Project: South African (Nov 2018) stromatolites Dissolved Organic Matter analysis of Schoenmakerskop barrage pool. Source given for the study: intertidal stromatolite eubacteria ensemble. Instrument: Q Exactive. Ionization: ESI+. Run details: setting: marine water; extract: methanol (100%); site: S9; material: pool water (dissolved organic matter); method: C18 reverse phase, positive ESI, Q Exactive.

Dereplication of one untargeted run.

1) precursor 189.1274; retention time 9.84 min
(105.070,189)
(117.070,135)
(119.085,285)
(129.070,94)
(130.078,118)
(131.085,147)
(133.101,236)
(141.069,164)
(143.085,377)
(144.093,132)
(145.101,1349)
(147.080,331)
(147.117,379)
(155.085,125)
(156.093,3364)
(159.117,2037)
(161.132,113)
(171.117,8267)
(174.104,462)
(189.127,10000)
The ion is C13H17O+.
Assigned peaks: 143.085: C11H11+ loss of C2H6O | 145.101: C11H13+ loss of C2H4O | 147.080: C10H11O+ loss of C3H6 | 147.117: C11H15+ loss of C2H2O | 156.093: C12H12+• | 159.117: C12H15+ loss of CH2O | 171.117: C13H15+ loss of H2O | 189.127: C13H17O+ precursor

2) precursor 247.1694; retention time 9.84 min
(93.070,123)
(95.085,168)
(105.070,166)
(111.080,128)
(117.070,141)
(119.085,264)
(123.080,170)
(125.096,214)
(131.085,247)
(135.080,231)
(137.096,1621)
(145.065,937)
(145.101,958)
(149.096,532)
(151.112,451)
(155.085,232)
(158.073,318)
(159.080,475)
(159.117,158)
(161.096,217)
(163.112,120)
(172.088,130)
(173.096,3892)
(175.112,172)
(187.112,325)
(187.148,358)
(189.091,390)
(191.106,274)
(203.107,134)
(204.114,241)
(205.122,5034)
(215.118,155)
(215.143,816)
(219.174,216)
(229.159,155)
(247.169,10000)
The ion is C16H23O2+.
Assigned peaks: 119.085: C9H11+ loss of C7H12O2 | 125.096: C8H13O+ loss of C8H10O | 131.085: C10H11+ loss of C6H12O2 | 135.080: C9H11O+ loss of C7H12O | 137.096: C9H13O+ loss of C7H10O | 145.065: C10H9O+ loss of C6H14O | 145.101: C11H13+ loss of C5H10O2 | 149.096: C10H13O+ loss of C6H10O | 151.112: C10H15O+ loss of C6H8O | 159.080: C11H11O+ loss of C5H12O | 161.096: C11H13O+ loss of C5H10O | 173.096: C12H13O+ loss of C4H10O | 187.112: C13H15O+ loss of C3H8O | 187.148: C14H19+ loss of C2H4O2 | 189.091: C12H13O2+ loss of C4H10 | 191.106: C12H15O2+ loss of C4H8 | 205.122: C13H17O2+ loss of C3H6 | 215.143: C15H19O+ loss of CH4O | 219.174: C15H23O+ loss of CO | 247.169: C16H23O2+ precursor

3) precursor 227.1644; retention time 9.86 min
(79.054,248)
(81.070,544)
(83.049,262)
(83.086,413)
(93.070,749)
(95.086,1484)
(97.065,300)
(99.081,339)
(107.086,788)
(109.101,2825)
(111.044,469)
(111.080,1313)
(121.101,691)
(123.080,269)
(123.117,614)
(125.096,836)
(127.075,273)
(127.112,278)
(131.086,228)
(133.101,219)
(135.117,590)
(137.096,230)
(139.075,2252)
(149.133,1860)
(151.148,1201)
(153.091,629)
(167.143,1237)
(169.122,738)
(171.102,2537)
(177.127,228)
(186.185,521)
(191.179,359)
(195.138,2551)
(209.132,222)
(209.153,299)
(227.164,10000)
Likely formula C13H22O3 ([M+H]+, ion C13H23O3+).
Assigned peaks: 79.054: C6H7+ loss of C7H16O3 | 81.070: C6H9+ loss of C7H14O3 | 83.049: C5H7O+ loss of C8H16O2 | 83.086: C6H11+ loss of C7H12O3 | 93.070: C7H9+ loss of C6H14O3 | 95.086: C7H11+ loss of C6H12O3 | 97.065: C6H9O+ loss of C7H14O2 | 99.081: C6H11O+ loss of C7H12O2 | 107.086: C8H11+ loss of C5H12O3 | 109.101: C8H13+ loss of C5H10O3 | 111.044: C6H7O2+ loss of C7H16O | 111.080: C7H11O+ loss of C6H12O2 | 121.101: C9H13+ loss of C4H10O3 | 123.080: C8H11O+ loss of C5H12O2 | 123.117: C9H15+ loss of C4H8O3 | 125.096: C8H13O+ loss of C5H10O2 | 127.075: C7H11O2+ loss of C6H12O | 127.112: C8H15O+ loss of C5H8O2 | 131.086: C10H11+ loss of C3H12O3 | 133.101: C10H13+ loss of C3H10O3 | 135.117: C10H15+ loss of C3H8O3 | 137.096: C9H13O+ loss of C4H10O2 | 139.075: C8H11O2+ loss of C5H12O | 149.133: C11H17+ loss of C2H6O3 | 151.148: C11H19+ loss of C2H4O3 | 153.091: C9H13O2+ loss of C4H10O | 167.143: C11H19O+ loss of C2H4O2 | 169.122: C10H17O2+ loss of C3H6O | 171.102: C9H15O3+ loss of C4H8 | 177.127: C12H17O+ loss of CH6O2 | 195.138: C12H19O2+ loss of CH4O | 209.153: C13H21O2+ loss of H2O | 227.164: C13H23O3+ precursor

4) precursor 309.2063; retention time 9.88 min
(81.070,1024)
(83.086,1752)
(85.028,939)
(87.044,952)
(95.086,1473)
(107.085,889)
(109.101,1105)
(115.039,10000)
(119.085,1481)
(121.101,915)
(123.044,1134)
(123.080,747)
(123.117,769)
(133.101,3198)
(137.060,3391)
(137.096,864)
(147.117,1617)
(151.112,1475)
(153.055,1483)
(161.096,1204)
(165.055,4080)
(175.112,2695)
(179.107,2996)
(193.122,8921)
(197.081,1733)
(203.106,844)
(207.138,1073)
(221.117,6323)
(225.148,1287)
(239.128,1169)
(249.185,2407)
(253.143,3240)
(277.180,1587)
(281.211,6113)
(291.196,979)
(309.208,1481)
The ion is C18H29O4+.
Assigned peaks: 81.070: C6H9+ | 83.086: C6H11+ | 85.028: C4H5O2+ | 87.044: C4H7O2+ | 95.086: C7H11+ | 107.085: C8H11+ | 109.101: C8H13+ | 115.039: C5H7O3+ loss of C13H22O | 119.085: C9H11+ loss of C9H18O4 | 121.101: C9H13+ loss of C9H16O4 | 123.044: C7H7O2+ loss of C11H22O2 | 123.080: C8H11O+ loss of C10H18O3 | 123.117: C9H15+ loss of C9H14O4 | 133.101: C10H13+ loss of C8H16O4 | 137.060: C8H9O2+ loss of C10H20O2 | 137.096: C9H13O+ loss of C9H16O3 | 147.117: C11H15+ loss of C7H14O4 | 151.112: C10H15O+ loss of C8H14O3 | 153.055: C8H9O3+ loss of C10H20O | 161.096: C11H13O+ loss of C7H16O3 | 165.055: C9H9O3+ loss of C9H20O | 175.112: C12H15O+ loss of C6H14O3 | 179.107: C11H15O2+ loss of C7H14O2 | 193.122: C12H17O2+ loss of C6H12O2 | 197.081: C10H13O4+ loss of C8H16 | 207.138: C13H19O2+ loss of C5H10O2 | 221.117: C13H17O3+ loss of C5H12O | 225.148: C13H21O3+ loss of C5H8O | 239.128: C13H19O4+ loss of C5H10 | 249.185: C16H25O2+ loss of C2H4O2 | 253.143: C14H21O4+ loss of C4H8 | 277.180: C17H25O3+ loss of CH4O | 281.211: C17H29O3+ loss of CO | 291.196: C18H27O3+ loss of H2O | 309.208: C18H29O4+ precursor

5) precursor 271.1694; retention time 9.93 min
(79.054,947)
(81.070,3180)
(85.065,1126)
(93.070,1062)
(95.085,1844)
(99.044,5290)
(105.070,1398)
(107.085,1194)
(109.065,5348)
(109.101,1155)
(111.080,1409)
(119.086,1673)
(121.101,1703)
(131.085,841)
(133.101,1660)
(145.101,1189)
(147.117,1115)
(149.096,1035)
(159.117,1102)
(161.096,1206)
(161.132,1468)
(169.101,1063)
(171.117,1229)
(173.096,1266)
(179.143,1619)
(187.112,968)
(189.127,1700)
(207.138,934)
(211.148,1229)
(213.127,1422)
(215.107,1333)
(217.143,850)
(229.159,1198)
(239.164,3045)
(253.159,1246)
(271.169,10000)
The ion is C18H23O2+.
Assigned peaks: 79.054: C6H7+ loss of C12H16O2 | 81.070: C6H9+ loss of C12H14O2 | 85.065: C5H9O+ loss of C13H14O | 93.070: C7H9+ loss of C11H14O2 | 95.085: C7H11+ loss of C11H12O2 | 99.044: C5H7O2+ loss of C13H16 | 105.070: C8H9+ loss of C10H14O2 | 107.085: C8H11+ loss of C10H12O2 | 109.065: C7H9O+ loss of C11H14O | 109.101: C8H13+ loss of C10H10O2 | 111.080: C7H11O+ loss of C11H12O | 119.086: C9H11+ loss of C9H12O2 | 121.101: C9H13+ loss of C9H10O2 | 131.085: C10H11+ loss of C8H12O2 | 133.101: C10H13+ loss of C8H10O2 | 145.101: C11H13+ loss of C7H10O2 | 147.117: C11H15+ loss of C7H8O2 | 149.096: C10H13O+ loss of C8H10O | 159.117: C12H15+ loss of C6H8O2 | 161.096: C11H13O+ loss of C7H10O | 161.132: C12H17+ loss of C6H6O2 | 169.101: C13H13+ loss of C5H10O2 | 171.117: C13H15+ loss of C5H8O2 | 173.096: C12H13O+ loss of C6H10O | 179.143: C12H19O+ loss of C6H4O | 187.112: C13H15O+ loss of C5H8O | 189.127: C13H17O+ loss of C5H6O | 207.138: C13H19O2+ loss of C5H4 | 211.148: C16H19+ loss of C2H4O2 | 213.127: C15H17O+ loss of C3H6O | 215.107: C14H15O2+ loss of C4H8 | 229.159: C16H21O+ loss of C2H2O | 253.159: C18H21O+ loss of H2O | 271.169: C18H23O2+ precursor

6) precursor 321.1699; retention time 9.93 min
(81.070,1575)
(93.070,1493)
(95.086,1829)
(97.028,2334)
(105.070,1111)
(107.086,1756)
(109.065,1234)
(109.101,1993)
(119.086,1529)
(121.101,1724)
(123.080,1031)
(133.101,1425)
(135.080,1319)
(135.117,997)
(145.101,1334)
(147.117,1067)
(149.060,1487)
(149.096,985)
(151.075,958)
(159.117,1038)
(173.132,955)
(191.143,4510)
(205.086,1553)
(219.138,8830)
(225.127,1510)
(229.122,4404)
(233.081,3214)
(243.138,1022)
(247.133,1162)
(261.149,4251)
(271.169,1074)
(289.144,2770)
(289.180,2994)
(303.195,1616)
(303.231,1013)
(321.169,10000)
The ion is C18H25O5+.
Assigned peaks: 81.070: C6H9+ | 93.070: C7H9+ | 95.086: C7H11+ | 97.028: C5H5O2+ | 105.070: C8H9+ | 107.086: C8H11+ | 109.065: C7H9O+ | 109.101: C8H13+ | 119.086: C9H11+ | 121.101: C9H13+ | 123.080: C8H11O+ loss of C10H14O4 | 133.101: C10H13+ loss of C8H12O5 | 135.080: C9H11O+ loss of C9H14O4 | 135.117: C10H15+ loss of C8H10O5 | 145.101: C11H13+ loss of C7H12O5 | 147.117: C11H15+ loss of C7H10O5 | 149.060: C9H9O2+ loss of C9H16O3 | 149.096: C10H13O+ loss of C8H12O4 | 151.075: C9H11O2+ loss of C9H14O3 | 159.117: C12H15+ loss of C6H10O5 | 173.132: C13H17+ loss of C5H8O5 | 191.143: C13H19O+ loss of C5H6O4 | 205.086: C12H13O3+ loss of C6H12O2 | 219.138: C14H19O2+ loss of C4H6O3 | 225.127: C16H17O+ loss of C2H8O4 | 229.122: C15H17O2+ loss of C3H8O3 | 233.081: C13H13O4+ loss of C5H12O | 243.138: C16H19O2+ loss of C2H6O3 | 247.133: C15H19O3+ loss of C3H6O2 | 261.149: C16H21O3+ loss of C2H4O2 | 289.144: C17H21O4+ loss of CH4O | 321.169: C18H25O5+ precursor

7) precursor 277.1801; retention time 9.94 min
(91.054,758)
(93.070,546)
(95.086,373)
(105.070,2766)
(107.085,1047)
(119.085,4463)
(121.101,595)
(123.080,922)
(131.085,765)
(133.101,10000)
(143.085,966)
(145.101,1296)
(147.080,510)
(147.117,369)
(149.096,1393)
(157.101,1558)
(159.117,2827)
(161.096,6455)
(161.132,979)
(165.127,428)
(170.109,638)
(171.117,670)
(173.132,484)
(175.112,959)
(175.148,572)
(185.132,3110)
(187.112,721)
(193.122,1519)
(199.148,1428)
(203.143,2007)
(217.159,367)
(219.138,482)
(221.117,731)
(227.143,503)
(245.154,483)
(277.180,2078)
The ion is C17H25O3+.
Assigned peaks: 91.054: C7H7+ loss of C10H18O3 | 93.070: C7H9+ loss of C10H16O3 | 105.070: C8H9+ loss of C9H16O3 | 107.085: C8H11+ loss of C9H14O3 | 119.085: C9H11+ loss of C8H14O3 | 121.101: C9H13+ loss of C8H12O3 | 123.080: C8H11O+ loss of C9H14O2 | 131.085: C10H11+ loss of C7H14O3 | 133.101: C10H13+ loss of C7H12O3 | 143.085: C11H11+ loss of C6H14O3 | 145.101: C11H13+ loss of C6H12O3 | 147.080: C10H11O+ loss of C7H14O2 | 149.096: C10H13O+ loss of C7H12O2 | 157.101: C12H13+ loss of C5H12O3 | 159.117: C12H15+ loss of C5H10O3 | 161.096: C11H13O+ loss of C6H12O2 | 161.132: C12H17+ loss of C5H8O3 | 165.127: C11H17O+ loss of C6H8O2 | 171.117: C13H15+ loss of C4H10O3 | 173.132: C13H17+ loss of C4H8O3 | 175.112: C12H15O+ loss of C5H10O2 | 175.148: C13H19+ loss of C4H6O3 | 185.132: C14H17+ loss of C3H8O3 | 187.112: C13H15O+ loss of C4H10O2 | 193.122: C12H17O2+ loss of C5H8O | 199.148: C15H19+ loss of C2H6O3 | 203.143: C14H19O+ loss of C3H6O2 | 219.138: C14H19O2+ loss of C3H6O | 221.117: C13H17O3+ loss of C4H8 | 227.143: C16H19O+ loss of CH6O2 | 245.154: C16H21O2+ loss of CH4O | 277.180: C17H25O3+ precursor

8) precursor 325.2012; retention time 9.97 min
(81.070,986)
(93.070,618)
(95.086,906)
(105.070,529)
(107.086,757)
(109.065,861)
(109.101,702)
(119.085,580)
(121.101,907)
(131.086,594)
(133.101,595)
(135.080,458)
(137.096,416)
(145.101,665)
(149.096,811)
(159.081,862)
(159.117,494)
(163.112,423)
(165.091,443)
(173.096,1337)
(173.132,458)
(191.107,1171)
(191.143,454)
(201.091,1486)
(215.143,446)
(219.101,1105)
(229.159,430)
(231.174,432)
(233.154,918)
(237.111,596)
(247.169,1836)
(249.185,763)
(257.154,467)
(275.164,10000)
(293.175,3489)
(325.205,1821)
The ion is C18H29O5+.
Assigned peaks: 81.070: C6H9+ | 93.070: C7H9+ | 95.086: C7H11+ | 105.070: C8H9+ | 107.086: C8H11+ | 109.065: C7H9O+ | 109.101: C8H13+ | 119.085: C9H11+ | 121.101: C9H13+ | 131.086: C10H11+ loss of C8H18O5 | 133.101: C10H13+ loss of C8H16O5 | 135.080: C9H11O+ loss of C9H18O4 | 137.096: C9H13O+ loss of C9H16O4 | 145.101: C11H13+ loss of C7H16O5 | 149.096: C10H13O+ loss of C8H16O4 | 159.081: C11H11O+ loss of C7H18O4 | 159.117: C12H15+ loss of C6H14O5 | 163.112: C11H15O+ loss of C7H14O4 | 165.091: C10H13O2+ loss of C8H16O3 | 173.096: C12H13O+ loss of C6H16O4 | 173.132: C13H17+ loss of C5H12O5 | 191.107: C12H15O2+ loss of C6H14O3 | 191.143: C13H19O+ loss of C5H10O4 | 215.143: C15H19O+ loss of C3H10O4 | 229.159: C16H21O+ loss of C2H8O4 | 231.174: C16H23O+ loss of C2H6O4 | 233.154: C15H21O2+ loss of C3H8O3 | 247.169: C16H23O2+ loss of C2H6O3 | 249.185: C16H25O2+ loss of C2H4O3 | 257.154: C17H21O2+ loss of CH8O3 | 275.164: C17H23O3+ loss of CH6O2 | 293.175: C17H25O4+ loss of CH4O

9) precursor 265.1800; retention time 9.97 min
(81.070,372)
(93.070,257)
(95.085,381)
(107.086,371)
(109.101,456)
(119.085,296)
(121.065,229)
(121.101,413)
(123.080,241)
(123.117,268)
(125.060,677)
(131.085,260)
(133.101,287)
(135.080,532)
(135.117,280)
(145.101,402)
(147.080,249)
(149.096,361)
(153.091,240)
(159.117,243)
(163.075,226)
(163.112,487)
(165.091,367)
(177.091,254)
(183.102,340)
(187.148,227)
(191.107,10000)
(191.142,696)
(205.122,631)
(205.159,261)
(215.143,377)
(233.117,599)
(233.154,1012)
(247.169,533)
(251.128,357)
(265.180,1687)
The ion is C16H25O3+.
Assigned peaks: 109.101: C8H13+ loss of C8H12O3 | 121.101: C9H13+ loss of C7H12O3 | 125.060: C7H9O2+ loss of C9H16O | 135.080: C9H11O+ loss of C7H14O2 | 145.101: C11H13+ loss of C5H12O3 | 163.112: C11H15O+ loss of C5H10O2 | 191.107: C12H15O2+ loss of C4H10O | 191.142: C13H19O+ loss of C3H6O2 | 205.122: C13H17O2+ loss of C3H8O | 233.154: C15H21O2+ loss of CH4O | 247.169: C16H23O2+ loss of H2O | 265.180: C16H25O3+ precursor

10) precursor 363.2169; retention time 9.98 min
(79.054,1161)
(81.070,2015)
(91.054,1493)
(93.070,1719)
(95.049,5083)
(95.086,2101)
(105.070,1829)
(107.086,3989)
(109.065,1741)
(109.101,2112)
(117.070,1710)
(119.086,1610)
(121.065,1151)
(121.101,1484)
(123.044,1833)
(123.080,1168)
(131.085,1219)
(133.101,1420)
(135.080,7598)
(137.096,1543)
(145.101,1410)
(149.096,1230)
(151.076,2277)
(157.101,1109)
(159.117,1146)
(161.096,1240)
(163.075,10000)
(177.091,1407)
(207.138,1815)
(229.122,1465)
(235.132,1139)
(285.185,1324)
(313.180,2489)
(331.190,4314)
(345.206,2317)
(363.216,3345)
Likely formula C21H30O5 ([M+H]+, ion C21H31O5+).
Assigned peaks: 79.054: C6H7+ | 81.070: C6H9+ | 91.054: C7H7+ | 93.070: C7H9+ | 95.049: C6H7O+ | 95.086: C7H11+ | 105.070: C8H9+ | 107.086: C8H11+ | 109.065: C7H9O+ | 109.101: C8H13+ | 117.070: C9H9+ | 119.086: C9H11+ | 121.065: C8H9O+ | 121.101: C9H13+ | 123.044: C7H7O2+ | 123.080: C8H11O+ | 131.085: C10H11+ | 133.101: C10H13+ | 135.080: C9H11O+ | 137.096: C9H13O+ | 145.101: C11H13+ | 149.096: C10H13O+ | 151.076: C9H11O2+ | 157.101: C12H13+ | 159.117: C12H15+ | 161.096: C11H13O+ | 163.075: C10H11O2+ | 177.091: C11H13O2+ loss of C10H18O3 | 207.138: C13H19O2+ loss of C8H12O3 | 229.122: C15H17O2+ loss of C6H14O3 | 285.185: C19H25O2+ loss of C2H6O3 | 313.180: C20H25O3+ loss of CH6O2 | 331.190: C20H27O4+ loss of CH4O | 345.206: C21H29O4+ loss of H2O | 363.216: C21H31O5+ precursor

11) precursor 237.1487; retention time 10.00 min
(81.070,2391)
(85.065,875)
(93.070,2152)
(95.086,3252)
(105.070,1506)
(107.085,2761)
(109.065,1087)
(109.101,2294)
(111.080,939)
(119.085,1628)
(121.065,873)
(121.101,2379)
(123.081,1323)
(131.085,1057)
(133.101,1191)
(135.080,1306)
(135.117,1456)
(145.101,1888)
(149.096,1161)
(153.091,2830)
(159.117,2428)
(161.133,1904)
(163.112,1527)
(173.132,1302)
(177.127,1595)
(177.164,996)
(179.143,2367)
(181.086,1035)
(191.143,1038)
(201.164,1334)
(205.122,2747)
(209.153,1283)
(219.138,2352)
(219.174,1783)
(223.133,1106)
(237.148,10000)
The ion is C14H21O3+.
Assigned peaks: 81.070: C6H9+ loss of C8H12O3 | 85.065: C5H9O+ loss of C9H12O2 | 93.070: C7H9+ loss of C7H12O3 | 95.086: C7H11+ loss of C7H10O3 | 105.070: C8H9+ loss of C6H12O3 | 107.085: C8H11+ loss of C6H10O3 | 109.065: C7H9O+ loss of C7H12O2 | 109.101: C8H13+ loss of C6H8O3 | 111.080: C7H11O+ loss of C7H10O2 | 119.085: C9H11+ loss of C5H10O3 | 121.065: C8H9O+ loss of C6H12O2 | 121.101: C9H13+ loss of C5H8O3 | 123.081: C8H11O+ loss of C6H10O2 | 131.085: C10H11+ loss of C4H10O3 | 133.101: C10H13+ loss of C4H8O3 | 135.080: C9H11O+ loss of C5H10O2 | 135.117: C10H15+ loss of C4H6O3 | 145.101: C11H13+ loss of C3H8O3 | 149.096: C10H13O+ loss of C4H8O2 | 153.091: C9H13O2+ loss of C5H8O | 159.117: C12H15+ loss of C2H6O3 | 161.133: C12H17+ loss of C2H4O3 | 163.112: C11H15O+ loss of C3H6O2 | 173.132: C13H17+ loss of CH2O2 + H2O | 177.127: C12H17O+ loss of C2H4O2 | 179.143: C12H19O+ loss of C2H2O2 | 181.086: C10H13O3+ loss of C4H8 | 191.143: C13H19O+ loss of CH2O2 | 205.122: C13H17O2+ loss of CH4O | 209.153: C13H21O2+ loss of CO | 219.138: C14H19O2+ loss of H2O | 223.133: C13H19O3+ loss of CH2 | 237.148: C14H21O3+ precursor

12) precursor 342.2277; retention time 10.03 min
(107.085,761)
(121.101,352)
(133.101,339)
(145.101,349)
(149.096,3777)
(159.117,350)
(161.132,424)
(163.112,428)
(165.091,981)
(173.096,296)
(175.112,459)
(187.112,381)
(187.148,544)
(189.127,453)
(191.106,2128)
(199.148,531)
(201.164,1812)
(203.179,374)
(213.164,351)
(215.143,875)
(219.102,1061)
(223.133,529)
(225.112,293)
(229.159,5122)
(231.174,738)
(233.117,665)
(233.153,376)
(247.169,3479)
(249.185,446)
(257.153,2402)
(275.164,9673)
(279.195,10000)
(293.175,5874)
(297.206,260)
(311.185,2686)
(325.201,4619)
Likely formula C18H28O5 ([M+NH4]+, ion C18H32NO5+).
Assigned peaks: 107.085: C8H11+ | 149.096: C10H13O+ loss of C8H19NO4 | 161.132: C12H17+ loss of C6H15NO5 | 163.112: C11H15O+ loss of C7H17NO4 | 165.091: C10H13O2+ loss of C8H19NO3 | 175.112: C12H15O+ loss of C6H17NO4 | 187.148: C14H19+ loss of C4H13NO5 | 199.148: C15H19+ loss of C3H13NO5 | 201.164: C15H21+ loss of C3H11NO5 | 215.143: C15H19O+ loss of C3H13NO4 | 223.133: C13H19O3+ loss of C5H13NO2 | 229.159: C16H21O+ loss of C2H11NO4 | 231.174: C16H23O+ loss of C2H9NO4 | 247.169: C16H23O2+ loss of C2H9NO3 | 249.185: C16H25O2+ loss of C2H7NO3 | 257.153: C17H21O2+ loss of CH11NO3 | 275.164: C17H23O3+ loss of CH9NO2 | 279.195: C17H27O3+ loss of CH5NO2 | 293.175: C17H25O4+ loss of CH7NO | 311.185: C17H27O5+ loss of CH5N | 325.201: C18H29O5+ loss of NH3
